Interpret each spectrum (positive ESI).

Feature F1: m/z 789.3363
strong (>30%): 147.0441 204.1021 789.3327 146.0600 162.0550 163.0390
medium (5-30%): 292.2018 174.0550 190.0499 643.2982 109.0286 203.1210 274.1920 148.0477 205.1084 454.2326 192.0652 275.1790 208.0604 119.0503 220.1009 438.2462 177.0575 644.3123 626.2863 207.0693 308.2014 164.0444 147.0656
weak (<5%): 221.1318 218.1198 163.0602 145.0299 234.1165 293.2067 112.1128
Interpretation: Unassigned. tR 2.7 min.

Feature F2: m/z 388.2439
strong (>30%): 86.0965 [C5H12N+] 146.1176 [C7H16NO2+] 215.1393 [C10H19N2O3+]
medium (5-30%): 197.1284 [C10H17N2O2+] 130.0863 [C6H12NO2+] 147.0439 [C9H7O2+] 120.0808 [C8H10N+] 243.1336 [C11H19N2O4+] 177.0544 [C10H9O3+] 202.0860 [C12H12NO2+] 84.0446 [C4H6NO+] 147.1212 102.0552 [C4H8NO2+] 87.1007
weak (<5%): 199.1804 [C11H23N2O+] 225.1239 [C11H17N2O3+] 129.0659 [C5H9N2O2+] 145.0284 [C9H5O2+] 216.1420 204.1029 141.0662 259.2020 233.1657 164.0760 198.1346 170.1203 146.0617 160.0776 219.1164 143.1198 292.2063 282.0325 99.0562 187.0890 104.0714 159.0929
Interpretation: Ion C18H34N3O6+, likely [M+H]+ of C18H33N3O6; structure open. Class: Polypeptides. tR 2.8 min.

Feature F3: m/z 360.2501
strong (>30%): 187.1442 [C9H19N2O2+] 86.0965 [C5H12N+] 146.1176 [C7H16NO2+]
medium (5-30%): 215.1393 [C10H19N2O3+] 101.0710 [C4H9N2O+] 188.1477 143.1178 [C7H15N2O+]
weak (<5%): 142.1227 [C8H16NO+] 187.1211 259.2022 216.1422 84.0445 147.1228 85.0292 87.1008 127.0403 171.1152
Interpretation: Ion C17H34N3O5+, likely [M+H]+ of C17H33N3O5; structure open. Class: Polypeptides. tR 2.8 min.

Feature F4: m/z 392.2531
strong (>30%): 149.0234 [C8H5O3+] 120.0808 [C8H10N+] 86.0965 [C5H12N+] 180.1018 [C10H14NO2+] 185.1649 [C10H21N2O+]
medium (5-30%): 245.1169 [C15H17O3+] 150.0268 219.1505 [C13H19N2O+] 213.1597 [C11H21N2O2+] 146.1178 [C7H16NO2+] 263.1265 227.1099 132.1034 217.1254 233.1685 208.1361 167.0359 121.0855 199.1146 247.1479 [C19H19+] 330.2122 181.1070
weak (<5%): 376.2175 95.0861 [C7H11+] 189.1294 123.0451 254.1412 235.1350 231.1407 135.0815 159.0823 171.1181 141.0921 123.0813 186.1695 129.1032
Interpretation: Ion C21H34N3O4+, likely [M+H]+ of C21H33N3O4; structure open. Class: Polypeptides. tR 3.2 min.
Structure candidates for C21H33N3O4 [M+H]+, most likely first: COC(=O)C(Cc1ccccc1)NC(=O)C(NC(=O)C(N)CC(C)C)C(C)C (in silico), p=11%; something else, p=89%

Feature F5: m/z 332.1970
strong (>30%): 159.0918 [C10H11N2+] 315.1697 [C18H23N2O3+ (NH3 lost)] 144.0809 [C10H10N+] 170.0601 [C11H8NO+]
medium (5-30%): 202.0862 [C12H12NO2+] 132.0808 [C9H10N+] 219.1130 [C12H15N2O2+] 162.0551 [C9H8NO2+] 160.0954 144.1038 86.0966 [C5H12N+] 316.1732 88.0394 [C3H6NO2+] 160.0759 [C10H10NO+] 332.1968 [precursor] 130.0651 [C9H8N+]
weak (<5%): 203.0901 146.1175 [C7H16NO2+] 141.1021 145.0846 171.0635 255.1492 109.0287 133.0842 220.1171 255.1164 315.1344 142.0670 190.0525 273.1629 174.0930 272.1789 283.1111 207.0668
Interpretation: The ion is C18H26N3O3+. Class: Carboxylic acids and derivatives. tR 3.1 min.

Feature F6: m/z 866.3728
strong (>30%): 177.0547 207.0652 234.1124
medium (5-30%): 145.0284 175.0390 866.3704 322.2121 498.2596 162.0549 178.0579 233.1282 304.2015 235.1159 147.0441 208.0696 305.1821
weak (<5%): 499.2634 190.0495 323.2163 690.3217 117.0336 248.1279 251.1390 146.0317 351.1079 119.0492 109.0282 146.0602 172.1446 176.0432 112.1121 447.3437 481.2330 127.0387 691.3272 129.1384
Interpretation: No confident match or formula. tR 2.8 min.

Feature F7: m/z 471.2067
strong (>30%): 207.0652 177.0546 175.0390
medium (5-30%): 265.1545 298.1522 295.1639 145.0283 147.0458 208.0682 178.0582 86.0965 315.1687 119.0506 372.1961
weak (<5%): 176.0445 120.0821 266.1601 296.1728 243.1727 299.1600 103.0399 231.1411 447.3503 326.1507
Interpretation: Not annotated. tR 3.2 min.

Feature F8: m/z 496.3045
strong (>30%): 184.0733 [C5H15NO4P+]
medium (5-30%): 104.1070 [C5H14NO+] 86.0965 [C5H12N+] 177.0546 [C10H9O3+] 185.0769 478.2940 [C23H45NO7P+ (H2O lost)]
weak (<5%): 124.9998 [C2H6O4P+] 120.0811 [C8H10N+] 234.1162 146.0624 322.2175 145.0302 479.3047 130.0666
Interpretation: [M+H]+ of PC 15:0, C23H46NO8P. tR 3.2 min.

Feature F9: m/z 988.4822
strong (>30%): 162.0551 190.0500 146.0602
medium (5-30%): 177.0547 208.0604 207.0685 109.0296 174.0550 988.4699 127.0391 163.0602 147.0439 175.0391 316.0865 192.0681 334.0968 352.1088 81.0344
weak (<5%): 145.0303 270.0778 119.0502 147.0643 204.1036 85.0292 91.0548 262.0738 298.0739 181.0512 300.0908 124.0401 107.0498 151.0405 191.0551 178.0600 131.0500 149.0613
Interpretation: Unassigned. tR 3.1 min.

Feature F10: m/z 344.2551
strong (>30%): 86.0965 [C5H12N+] 171.1492 [C9H19N2O+] 185.1649 [C10H21N2O+] 146.1176 [C7H16NO2+] 173.1285 [C8H17N2O2+] 199.1440 [C10H19N2O2+]
medium (5-30%): 132.1019 [C6H14NO2+] 213.1598 [C11H21N2O2+] 186.1683 201.1233 [C9H17N2O3+] 172.1529 245.1860 [C12H25N2O3+ (C5H9NO lost)] 231.1705 [C11H23N2O3+]
weak (<5%): 87.0997 200.1476 214.1635 87.0555 147.1212 133.1055 120.0812 128.1069 259.2015 246.1898
Interpretation: Ion C17H34N3O4+, likely [M+H]+ of C17H33N3O4; structure open. Class: Polypeptides. tR 2.7 min.

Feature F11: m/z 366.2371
strong (>30%): 366.2364 [precursor]
medium (5-30%): 338.2044 [C15H29N3NaO4+ (C2H4 lost)] 281.1830 [C13H26N2NaO3+ (C4H7NO lost)]
weak (<5%): 120.0807 [C8H10N+] 86.0966 [C5H12N+] 147.0460 282.0333 162.0566 127.0401 85.0288 [C4H5O2+]
Interpretation: Ion C17H33N3NaO4+, likely [M+Na]+ of C17H33N3O4; structure open. Class: Polypeptides. This ion alone may not settle the call. tR 2.7 min.

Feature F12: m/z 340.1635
strong (>30%): 340.1633 [precursor]
medium (5-30%): 177.0546 [C10H9O3+] 145.0284 [C9H5O2+]
weak (<5%): 178.0581 81.0344 [C5H5O+] 321.0966 146.0336 86.0966 [C5H12N+] 322.1058 117.0348 109.0296 120.0821
Interpretation: Ion C17H23N3NaO3+, likely [M+Na]+ of C17H23N3O3; structure open. Class: Carboxylic acids and derivatives. This ion alone may not settle the call. tR 2.7 min.

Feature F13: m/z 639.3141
strong (>30%): 155.0816 [C7H11N2O2+] 405.2133 [C20H29N4O5+] 120.0808 [C8H10N+] 302.1491 [C16H20N3O3+] 251.1387 [C13H19N2O3+]
medium (5-30%): 406.2169 136.0757 [C8H10NO+] 162.0551 [C9H8NO2+] 177.1025 [C10H13N2O+] 177.0571 [C13H7N+•] 127.0866 [C6H11N2O+] 205.0972 [C11H13N2O2+] 274.1600 [C20H20N+] 303.1579 190.0527 207.1132 [C11H15N2O2+] 86.0974 [C5H12N+] 147.0460 104.0716 [C4H10NO2+] 156.0871 308.1656 [C20H22NO2+] 146.0616 639.3195 [precursor] 235.1115 [C17H15O+] 109.0296
weak (<5%): 127.0402 508.2617 121.0852 373.1907 252.1445 131.0501 172.1097 208.0635 137.0608 140.0702 207.0676
Interpretation: The ion is C32H43N6O8+. Class: Polypeptides. tR 2.7 min.

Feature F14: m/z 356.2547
strong (>30%): 243.1702 [C12H23N2O3+]
medium (5-30%): 315.1671 86.0965 [C5H12N+] 183.1492 [C10H19N2O+] 211.1441 [C11H19N2O2+] 244.1735 356.2545 [precursor] 146.1174 [C7H16NO2+] 177.0546 [C10H9O3+] 316.1711
weak (<5%): 243.1471 243.1358 184.1525 98.0611 212.1504 145.0302 120.0817 126.0560 315.1336
Interpretation: Ion C18H34N3O4+, likely [M+H]+ of C18H33N3O4; structure open. tR 2.8 min.

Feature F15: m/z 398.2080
strong (>30%): 120.0808 [C8H10N+] 180.1019 [C10H14NO2+] 191.1178 [C11H15N2O+]
medium (5-30%): 121.0842 219.1129 [C12H15N2O2+]
weak (<5%): 181.1055 192.1215 163.0774 327.1701 297.1273 121.0664 86.0973 180.0800 131.0503 220.1193
Interpretation: Ion C22H28N3O4+, likely [M+H]+ of C22H27N3O4; structure open. Class: Polypeptides. tR 3.1 min.
Structure candidates for C22H27N3O4 [M+H]+, most likely first: COC(=O)C(Cc1ccccc1)NC(=O)C(Cc1ccccc1)NC(=O)C(C)N (in silico), p=16%; COC(=O)C(Cc1ccccc1)NC(=O)C(C)NC(=O)C(N)Cc1ccccc1 (in silico), p=5%; something else, p=79%

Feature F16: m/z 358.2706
strong (>30%): 86.0966 [C5H12N+] 185.1649 [C10H21N2O+] 146.1176 [C7H16NO2+]
medium (5-30%): 213.1599 [C11H21N2O2+] 155.0316 311.1464 85.0286 [C4H5O2+] 186.1686 102.0917 [C5H12NO+] 179.1069 [C11H15O2+] 145.0516 120.0823 130.0669 147.1223 245.1900 [C17H25O+] 211.1150 87.1005
weak (<5%): 229.1258 127.0402 139.0742 214.1649 178.0617 177.0564 84.0451 83.0862 133.0658 123.1174 126.0566 183.1506 84.0815 144.0662 101.0609 122.0275 202.1092 81.0708 97.0295
Interpretation: Ion C18H36N3O4+, likely [M+H]+ of C18H35N3O4; structure open. Class: Polypeptides. tR 3.1 min.

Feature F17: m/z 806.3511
strong (>30%): 147.0440 [C9H7O2+] 204.1020 [C12H14NO2+] 207.0652 [C11H11O4+] 177.0546 [C10H9O3+]
medium (5-30%): 806.3489 [precursor] 292.2014 [C16H26N3O2+] 175.0390 [C10H7O3+] 145.0284 [C9H5O2+] 148.0474 203.1178 [C12H15N2O+] 119.0491 [C8H7O+] 274.1909 [C16H24N3O+] 205.1053 275.1725
weak (<5%): 438.2384 [C25H32N3O4+] 468.2494 [C26H34N3O5+] 660.3136 208.0689 178.0580 218.1175 [C13H16NO2+] 162.0548 91.0542 221.1287 293.2044 661.3146 322.2124 112.1120 234.1125 469.2531 351.1075 439.2419 248.1281 155.1180 276.1780 176.0423 117.0335
Interpretation: Ion C42H52N3O13+, likely [M+H]+ of C42H51N3O13; structure open. tR 2.7 min.

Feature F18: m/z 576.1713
strong (>30%): 207.0652 [C11H11O4+] 175.0389 [C10H7O3+]
medium (5-30%): 208.0695 147.0440 [C9H7O2+] 162.0550 [C9H8NO2+] 119.0490 [C8H7O+]
weak (<5%): 176.0450 177.0554 [C10H9O3+] 86.0966 [C5H12N+] 190.0527 351.1138 91.0552 120.0821 89.0607 146.0618 109.0295 127.0403 133.0874 447.3488
Interpretation: The ion is C27H30NO13+. tR 3.0 min.

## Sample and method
Sample origin: Zea mays
Mass spectrometer: Q-Exactive
Study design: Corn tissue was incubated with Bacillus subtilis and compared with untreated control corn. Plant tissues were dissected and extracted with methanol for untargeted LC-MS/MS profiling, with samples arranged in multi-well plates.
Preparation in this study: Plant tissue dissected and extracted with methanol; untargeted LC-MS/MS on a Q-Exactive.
Extract: methanol
Material: corn plant tissue
Treatment: untreated control
Dataset: Corn-Bacillus Interaction V
Keywords: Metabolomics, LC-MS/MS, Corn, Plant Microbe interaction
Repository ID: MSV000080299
